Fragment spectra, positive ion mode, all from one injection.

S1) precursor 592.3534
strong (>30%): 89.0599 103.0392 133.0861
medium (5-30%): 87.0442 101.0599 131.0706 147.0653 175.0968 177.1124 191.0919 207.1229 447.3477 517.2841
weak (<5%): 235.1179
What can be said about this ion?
Ion C25H54NO14+, likely [M+NH4]+ of C25H50O14; structure open. Class: Carboxylic acids and derivatives. Estimated probability 0.98. Observed at 4.8 min.
Chance of each structure for C25H50O14 [M+NH4]+: COC(=O)COCCOCCOCCOCCOCCOCCOCCOCCOCCOCCOCCO 0.18 | none of these 0.82
Annotated peaks: m/z 87.0442 C4H7O2+ | m/z 89.0599 C4H9O2+ | m/z 101.0599 C5H9O2+ | m/z 103.0392 C4H7O3+ | m/z 131.0706 C6H11O3+ | m/z 133.0861 C6H13O3+ | m/z 147.0653 C6H11O4+ | m/z 175.0968 C8H15O4+ | m/z 177.1124 C8H17O4+ | m/z 191.0919 C8H15O5+ | m/z 207.1229 C9H19O5+ | m/z 235.1179 C10H19O6+ | m/z 517.2841 C22H45O13+ (C3H9NO lost)

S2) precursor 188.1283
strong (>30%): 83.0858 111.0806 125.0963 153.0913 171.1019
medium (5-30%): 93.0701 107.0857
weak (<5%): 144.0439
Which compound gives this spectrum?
The ion is C9H18NO3+. Estimated probability 1.00. Observed at 4.3 min.
Annotated peaks: m/z 83.0858 C6H11+ | m/z 93.0701 C7H9+ (C2H9NO3 lost) | m/z 107.0857 C8H11+ (CH7NO3 lost) | m/z 111.0806 C7H11O+ (C2H7NO2 lost) | m/z 125.0963 C8H13O+ (CH5NO2 lost) | m/z 153.0913 C9H13O2+ (H2O + NH3 lost) | m/z 171.1019 C9H15O3+ (NH3 lost)

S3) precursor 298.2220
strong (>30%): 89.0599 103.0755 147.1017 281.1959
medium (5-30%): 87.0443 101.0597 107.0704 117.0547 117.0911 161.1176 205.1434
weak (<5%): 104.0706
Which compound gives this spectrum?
Ion C13H32NO6+, likely [M+NH4]+ of C13H28O6; structure open. Class: Organooxygen compounds. Estimated probability 0.98. Observed at 4.3 min.
Chance of each structure for C13H28O6 [M+NH4]+: OCCCOCCCOCCCOCCOCCO (in silico) 0.09 | OCCCOCC(COCCCO)COCCCO 0.03 | COCCOCCCOCCOCCOCCOC (in silico) 0.03 | OCCCOCCCOCCOCCOCCCO (in silico) 0.03 | none of these 0.82
Annotated peaks: m/z 87.0443 C4H7O2+ | m/z 89.0599 C4H9O2+ | m/z 101.0597 C5H9O2+ | m/z 103.0755 C5H11O2+ | m/z 107.0704 C4H11O3+ | m/z 117.0547 C5H9O3+ | m/z 117.0911 C6H13O2+ | m/z 147.1017 C7H15O3+ | m/z 161.1176 C8H17O3+ | m/z 205.1434 C10H21O4+ (C3H11NO2 lost) | m/z 281.1959 C13H29O6+ (NH3 lost)

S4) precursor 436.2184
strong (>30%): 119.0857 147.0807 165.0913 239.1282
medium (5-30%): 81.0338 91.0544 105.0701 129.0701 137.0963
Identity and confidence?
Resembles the [M+NH4]+ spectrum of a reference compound (CC1=C(COC2OC(CO)C(O)C(O)C2O)C(C(CO)C(=O)O)CC1, m/z 380.1915); the precursor differs by +C3H4O. So [M+NH4]+ of C19H30O10. Treat the relationship as a lead only. Observed at 4.7 min.
Annotated peaks: m/z 91.0544 C7H7+ | m/z 105.0701 C8H9+ | m/z 119.0857 C9H11+ | m/z 137.0963 C9H13O+ | m/z 147.0807 C10H11O+ | m/z 165.0913 C10H13O2+ | m/z 239.1282 C13H19O4+

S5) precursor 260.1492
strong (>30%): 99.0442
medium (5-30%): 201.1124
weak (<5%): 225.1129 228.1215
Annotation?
Tentative composition C12H22NO5+. Estimated probability 0.84. Observed at 4.3 min.
Annotated peaks: m/z 99.0442 C5H7O2+ | m/z 201.1124 C10H17O4+ (C2H5NO lost) | m/z 225.1129 C12H17O4+ (H2O + NH3 lost)

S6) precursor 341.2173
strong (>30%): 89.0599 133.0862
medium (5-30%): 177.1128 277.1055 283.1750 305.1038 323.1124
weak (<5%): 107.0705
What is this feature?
Ion C15H33O8+, likely [M+H]+ of C15H32O8; structure open. Class: Organooxygen compounds. Estimated probability 0.95. Observed at 3.7 min.
Chance of each structure for C15H32O8 [M+H]+: CC(O)COCCOCCOCCOCCOCCOCCO 0.26 | COCCOCCOCCOCCOCCOCCOCCO 0.21 | OCCCOCCOCCOCCOCCOCCOCCO 0.10 | CC(CO)OCCOCCOCCOCCOCCOCCO (in silico) 0.08 | none of these 0.35
Annotated peaks: m/z 89.0599 C4H9O2+ | m/z 107.0705 C4H11O3+ | m/z 133.0862 C6H13O3+ | m/z 177.1128 C8H17O4+ | m/z 283.1750 C12H27O7+ (C3H6O lost)

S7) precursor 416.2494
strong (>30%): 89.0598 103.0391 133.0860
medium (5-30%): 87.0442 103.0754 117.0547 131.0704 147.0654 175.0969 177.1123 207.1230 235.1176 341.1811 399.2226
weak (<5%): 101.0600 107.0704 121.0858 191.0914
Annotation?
Ion C17H38NO10+, likely [M+NH4]+ of C17H34O10; structure open. Estimated probability 0.92. Observed at 4.1 min.
Chance of each structure for C17H34O10 [M+NH4]+: COC(=O)COCCOCCOCCOCCOCCOCCOCCO 0.37 | O=C(O)CCOCCOCCOCCOCCOCCOCCOCCO 0.07 | none of these 0.56
Annotated peaks: m/z 87.0442 C4H7O2+ | m/z 89.0598 C4H9O2+ | m/z 101.0600 C5H9O2+ | m/z 103.0391 C4H7O3+ | m/z 103.0754 C5H11O2+ | m/z 107.0704 C4H11O3+ | m/z 117.0547 C5H9O3+ | m/z 121.0858 C5H13O3+ | m/z 131.0704 C6H11O3+ | m/z 133.0860 C6H13O3+ | m/z 147.0654 C6H11O4+ | m/z 175.0969 C8H15O4+ | m/z 177.1123 C8H17O4+ | m/z 191.0914 C8H15O5+ | m/z 207.1230 C9H19O5+ | m/z 341.1811 C14H29O9+ (C3H9NO lost) | m/z 399.2226 C17H35O10+ (NH3 lost)

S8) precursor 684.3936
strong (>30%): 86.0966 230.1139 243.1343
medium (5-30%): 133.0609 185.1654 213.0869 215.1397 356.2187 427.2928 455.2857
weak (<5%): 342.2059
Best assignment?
Ion C31H54N7O10+, likely [M+H]+ of C31H53N7O10; structure open. Class: Carboxylic acids and derivatives. Estimated probability 0.97. Observed at 4.3 min.
Annotated peaks: m/z 86.0966 C5H12N+ | m/z 133.0609 C4H9N2O3+ | m/z 185.1654 C10H21N2O+ | m/z 213.0869 C9H13N2O4+ | m/z 215.1397 C10H19N2O3+ | m/z 230.1139 C9H16N3O4+ | m/z 243.1343 C11H19N2O4+ | m/z 342.2059 C21H28NO3+ | m/z 427.2928 C21H39N4O5+

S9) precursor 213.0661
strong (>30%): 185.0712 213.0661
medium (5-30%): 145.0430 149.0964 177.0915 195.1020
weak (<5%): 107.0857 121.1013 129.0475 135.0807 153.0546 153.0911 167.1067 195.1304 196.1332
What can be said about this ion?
Ion C12H9N2O2+, likely [M+H]+ of C12H8N2O2; structure open. Estimated probability 0.97. Observed at 3.8 min.
Chance of each structure for C12H8N2O2 [M+H]+: 9H-pyrido[3,4-b]indole-3-carboxylic acid, O=C(O)c1cc2c(cn1)[nH]c1ccccc12 0.22 | none of these 0.78
Annotated peaks: m/z 185.0712 C11H9N2O+ (CO lost) | m/z 213.0661 C12H9N2O2+ (precursor)

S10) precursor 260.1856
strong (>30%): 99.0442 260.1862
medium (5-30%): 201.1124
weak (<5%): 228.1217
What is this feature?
The ion is C13H26NO4+. Estimated probability 1.00. Observed at 4.4 min.
Annotated peaks: m/z 99.0442 C5H7O2+ | m/z 201.1124 C10H17O4+ (C3H9N lost) | m/z 260.1862 C13H26NO4+ (precursor)

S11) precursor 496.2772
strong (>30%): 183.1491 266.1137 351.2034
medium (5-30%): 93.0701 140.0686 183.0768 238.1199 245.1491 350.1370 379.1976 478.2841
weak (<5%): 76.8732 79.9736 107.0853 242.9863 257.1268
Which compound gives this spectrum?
Ion C23H38N5O7+, likely [M+H]+ of C23H37N5O7; structure open. Class: Polypeptides. Estimated probability 0.94. Observed at 4.5 min.
Chance of each structure for C23H37N5O7 [M+H]+: CCC(C)C(NC(=O)C1CCCN1C(=O)CNC(=O)C1CCC(=O)N1)C(=O)NC(C(=O)O)C(C)C (in silico) 0.15 | CC(C)CC(NC(=O)C1CCCN1C(=O)CNC(=O)C1CCC(=O)N1)C(=O)NC(C(=O)O)C(C)C (in silico) 0.04 | none of these 0.81
Annotated peaks: m/z 93.0701 C7H9+ | m/z 107.0853 C8H11+ | m/z 183.0768 C8H11N2O3+ | m/z 183.1491 C10H19N2O+ | m/z 245.1491 C11H21N2O4+ | m/z 266.1137 C12H16N3O4+ | m/z 351.2034 C17H27N4O4+ | m/z 379.1976 C18H27N4O5+

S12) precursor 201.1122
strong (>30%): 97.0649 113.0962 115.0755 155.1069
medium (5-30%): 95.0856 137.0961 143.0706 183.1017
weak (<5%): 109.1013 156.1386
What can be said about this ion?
The ion is C10H17O4+. Possibly formed in the source. Estimated probability 0.99. Observed at 4.4 min.
Annotated peaks: m/z 95.0856 C7H11+ | m/z 97.0649 C6H9O+ | m/z 109.1013 C8H13+ (C2H4O4 lost) | m/z 113.0962 C7H13O+ (C3H4O3 lost) | m/z 115.0755 C6H11O2+ (C4H6O2 lost) | m/z 137.0961 C9H13O+ (CH2O2 + H2O lost) | m/z 143.0706 C7H11O3+ (C3H6O lost) | m/z 155.1069 C9H15O2+ (CH2O2 lost) | m/z 183.1017 C10H15O3+ (H2O lost)

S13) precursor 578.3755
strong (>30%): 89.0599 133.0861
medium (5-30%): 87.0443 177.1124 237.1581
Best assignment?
Ion C25H56NO13+, likely [M+NH4]+ of C25H52O13; structure open. Class: Organooxygen compounds. Estimated probability 0.98. Observed at 4.8 min.
Chance of each structure for C25H52O13 [M+NH4]+: COCCOCCOCCOCCOCCOCCOCCOCCOCCOCCOCCOCCO 0.30 | CC(O)COCCOCCOCCOCCOCCOCCOCCOCCOCCOCCOCCO 0.13 | OCCCOCCOCCOCCOCCOCCOCCOCCOCCOCCOCCOCCO (in silico) 0.04 | none of these 0.53
Annotated peaks: m/z 87.0443 C4H7O2+ | m/z 89.0599 C4H9O2+ | m/z 133.0861 C6H13O3+ | m/z 177.1124 C8H17O4+

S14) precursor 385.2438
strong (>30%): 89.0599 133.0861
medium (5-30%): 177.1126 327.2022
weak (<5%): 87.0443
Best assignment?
Ion C17H37O9+, likely [M+H]+ of C17H36O9; structure open. Class: Organooxygen compounds. Estimated probability 0.93. Observed at 4.0 min.
Chance of each structure for C17H36O9 [M+H]+: COCCOCCOCCOCCOCCOCCOCCOCCO 0.15 | CC(CO)OCCOCCOCCOCCOCCOCCOCCO (in silico) 0.08 | CC(O)COCCOCCOCCOCCOCCOCCOCCO 0.05 | OCCCOCCOCCOCCOCCOCCOCCOCCO (in silico) 0.03 | none of these 0.69
Annotated peaks: m/z 87.0443 C4H7O2+ | m/z 89.0599 C4H9O2+ | m/z 133.0861 C6H13O3+ | m/z 177.1126 C8H17O4+ | m/z 327.2022 C14H31O8+ (C3H6O lost)

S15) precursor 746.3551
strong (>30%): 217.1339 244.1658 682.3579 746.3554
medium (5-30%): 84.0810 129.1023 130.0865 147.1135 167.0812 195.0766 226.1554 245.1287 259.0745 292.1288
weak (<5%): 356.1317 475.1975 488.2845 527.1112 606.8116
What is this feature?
Ion C35H52N7O9S+, likely [M+H]+ of C35H51N7O9S; structure open. Class: Polypeptides. Estimated probability 0.95. Observed at 3.7 min.
Chance of each structure for C35H51N7O9S [M+H]+: CS(=O)CCC(NC(=O)C1CCC(=O)N1)C(=O)N1CCCC1C(=O)NC(Cc1ccccc1)C(=O)N1CCCC1C(=O)NC(CCCCN)C(=O)O (in silico) 0.21 | none of these 0.79
Annotated peaks: m/z 84.0810 C5H10N+ | m/z 129.1023 C6H13N2O+ | m/z 130.0865 C6H12NO2+ | m/z 147.1135 C6H15N2O2+ | m/z 167.0812 C8H11N2O2+ | m/z 195.0766 C9H11N2O3+ | m/z 217.1339 C13H17N2O+ | m/z 226.1554 C11H20N3O2+ | m/z 244.1658 C11H22N3O3+ | m/z 245.1287 C14H17N2O2+ | m/z 292.1288 C14H18N3O4+ | m/z 746.3554 C35H52N7O9S+ (precursor)

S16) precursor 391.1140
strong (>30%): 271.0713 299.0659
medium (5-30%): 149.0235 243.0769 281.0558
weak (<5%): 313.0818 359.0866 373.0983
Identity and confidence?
Ion C18H19N2O8+, likely [M+H]+ of C18H18N2O8; structure open. Estimated probability 0.93. Observed at 4.1 min.
Annotated peaks: m/z 149.0235 C8H5O3+ | m/z 243.0769 C13H11N2O3+ | m/z 271.0713 C14H11N2O4+ | m/z 281.0558 C15H9N2O4+ | m/z 299.0659 C15H11N2O5+ (C3H8O3 lost) | m/z 313.0818 C16H13N2O5+ (C2H6O3 lost) | m/z 359.0866 C17H15N2O7+ (CH4O lost)

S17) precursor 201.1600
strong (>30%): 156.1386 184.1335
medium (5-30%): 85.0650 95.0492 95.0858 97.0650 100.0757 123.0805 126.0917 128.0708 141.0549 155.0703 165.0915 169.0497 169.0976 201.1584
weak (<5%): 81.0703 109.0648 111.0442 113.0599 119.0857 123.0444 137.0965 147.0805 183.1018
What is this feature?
Ion C10H21N2O2+, likely [M+H]+ of C10H20N2O2; structure open. Estimated probability 0.85. Observed at 3.7 min.
Annotated peaks: m/z 81.0703 C6H9+ | m/z 85.0650 C5H9O+ | m/z 95.0492 C6H7O+ | m/z 95.0858 C7H11+ | m/z 97.0650 C6H9O+ | m/z 100.0757 C5H10NO+ | m/z 109.0648 C7H9O+ (C3H12N2O lost) | m/z 113.0599 C6H9O2+ (C4H12N2 lost) | m/z 119.0857 C9H11+ (CH10N2O2 lost) | m/z 123.0805 C8H11O+ (C2H10N2O lost) | m/z 126.0917 C7H12NO+ (C3H9NO lost) | m/z 128.0708 C6H10NO2+ (C4H11N lost) | m/z 137.0965 C9H13O+ (CH8N2O lost) | m/z 156.1386 C9H18NO+ (CH3NO lost) | m/z 184.1335 C10H18NO2+ (NH3 lost) | m/z 201.1584 C10H21N2O2+ (precursor)

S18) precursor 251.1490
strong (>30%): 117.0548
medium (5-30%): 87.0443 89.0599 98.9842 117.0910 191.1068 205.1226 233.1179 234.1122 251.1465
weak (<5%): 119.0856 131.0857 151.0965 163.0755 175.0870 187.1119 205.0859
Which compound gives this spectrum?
Ion C11H23O6+, likely [M+H]+ of C11H22O6; structure open. Estimated probability 0.94. Observed at 4.1 min.
Chance of each structure for C11H22O6 [M+H]+: 2-[2-(2-ethoxyethoxy)ethoxy]ethyl 2-methoxyacetate, CCOCCOCCOCCOC(=O)COC 0.07 | methyl 2-[2-[2-(2-ethoxyethoxy)ethoxy]ethoxy]acetate, CCOCCOCCOCCOCC(=O)OC 0.03 | none of these 0.90
Annotated peaks: m/z 87.0443 C4H7O2+ | m/z 89.0599 C4H9O2+ | m/z 117.0548 C5H9O3+ | m/z 117.0910 C6H13O2+ | m/z 119.0856 C9H11+ | m/z 131.0857 C10H11+ | m/z 151.0965 C6H15O4+ | m/z 163.0755 C10H11O2+ (CH12O4 lost) | m/z 251.1465 C11H23O6+ (precursor)

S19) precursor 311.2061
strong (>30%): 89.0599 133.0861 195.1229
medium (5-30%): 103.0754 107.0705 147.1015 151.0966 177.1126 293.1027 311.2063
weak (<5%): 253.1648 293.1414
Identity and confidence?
Ion C14H31O7+, likely [M+H]+ of C14H30O7; structure open. Estimated probability 0.97. Observed at 4.0 min.
Annotated peaks: m/z 89.0599 C4H9O2+ | m/z 103.0754 C5H11O2+ | m/z 107.0705 C4H11O3+ | m/z 133.0861 C6H13O3+ | m/z 147.1015 C7H15O3+ | m/z 151.0966 C6H15O4+ | m/z 177.1126 C8H17O4+ | m/z 195.1229 C8H19O5+ | m/z 253.1648 C11H25O6+ (C3H6O lost) | m/z 311.2063 C14H31O7+ (precursor)

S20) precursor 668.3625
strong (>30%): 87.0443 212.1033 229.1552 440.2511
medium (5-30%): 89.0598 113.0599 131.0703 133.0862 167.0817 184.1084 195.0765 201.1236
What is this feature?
Ion C30H50N7O10+, likely [M+H]+ of C30H49N7O10; structure open. Estimated probability 0.93. Observed at 4.5 min.
Annotated peaks: m/z 87.0443 C4H7O2+ | m/z 89.0598 C4H9O2+ | m/z 113.0599 C6H9O2+ | m/z 131.0703 C6H11O3+ | m/z 133.0862 C6H13O3+ | m/z 167.0817 C8H11N2O2+ | m/z 184.1084 C8H14N3O2+ | m/z 195.0765 C9H11N2O3+ | m/z 201.1236 C9H17N2O3+ | m/z 212.1033 C9H14N3O3+ | m/z 229.1552 C11H21N2O3+

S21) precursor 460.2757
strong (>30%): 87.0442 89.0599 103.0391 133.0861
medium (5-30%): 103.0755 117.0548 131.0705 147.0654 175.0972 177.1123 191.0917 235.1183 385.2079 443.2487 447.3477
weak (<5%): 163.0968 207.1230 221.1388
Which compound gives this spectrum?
Ion C19H42NO11+, likely [M+NH4]+ of C19H38O11; structure open. Class: Carboxylic acids and derivatives. Estimated probability 0.93. Observed at 4.3 min.
Chance of each structure for C19H38O11 [M+NH4]+: O=C(O)CCOCCOCCOCCOCCOCCOCCOCCOCCO 0.11 | COC(=O)COCCOCCOCCOCCOCCOCCOCCOCCO 0.09 | none of these 0.80
Annotated peaks: m/z 87.0442 C4H7O2+ | m/z 89.0599 C4H9O2+ | m/z 103.0391 C4H7O3+ | m/z 103.0755 C5H11O2+ | m/z 117.0548 C5H9O3+ | m/z 131.0705 C6H11O3+ | m/z 133.0861 C6H13O3+ | m/z 147.0654 C6H11O4+ | m/z 163.0968 C7H15O4+ | m/z 175.0972 C8H15O4+ | m/z 177.1123 C8H17O4+ | m/z 191.0917 C8H15O5+ | m/z 207.1230 C9H19O5+ | m/z 221.1388 C10H21O5+ | m/z 235.1183 C10H19O6+ | m/z 385.2079 C16H33O10+ (C3H9NO lost) | m/z 443.2487 C19H39O11+ (NH3 lost)

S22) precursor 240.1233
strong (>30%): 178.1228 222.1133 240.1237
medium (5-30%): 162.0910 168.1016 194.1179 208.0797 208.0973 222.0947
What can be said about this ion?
The ion is C12H18NO4+. Estimated probability 0.98. Observed at 4.1 min.
Annotated peaks: m/z 162.0910 C10H12NO+ (C2H6O3 lost) | m/z 168.1016 C9H14NO2+ (C3H4O2 lost) | m/z 178.1228 C11H16NO+ (CH2O3 lost) | m/z 194.1179 C11H16NO2+ (CH2O2 lost) | m/z 208.0973 C11H14NO3+ (CH4O lost) | m/z 222.1133 C12H16NO3+ (H2O lost) | m/z 240.1237 C12H18NO4+ (precursor)

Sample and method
Organism or sample type: Pseudo-nitzschia delicatissima
Mass spectrometer: Q-Exactive
Preparation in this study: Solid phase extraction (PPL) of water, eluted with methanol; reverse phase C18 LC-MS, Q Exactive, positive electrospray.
This injection: material: culture dissolved organic matter; extract: filtered (DOM)
Data set: Pseudonitzschia Metabolomes
Tags: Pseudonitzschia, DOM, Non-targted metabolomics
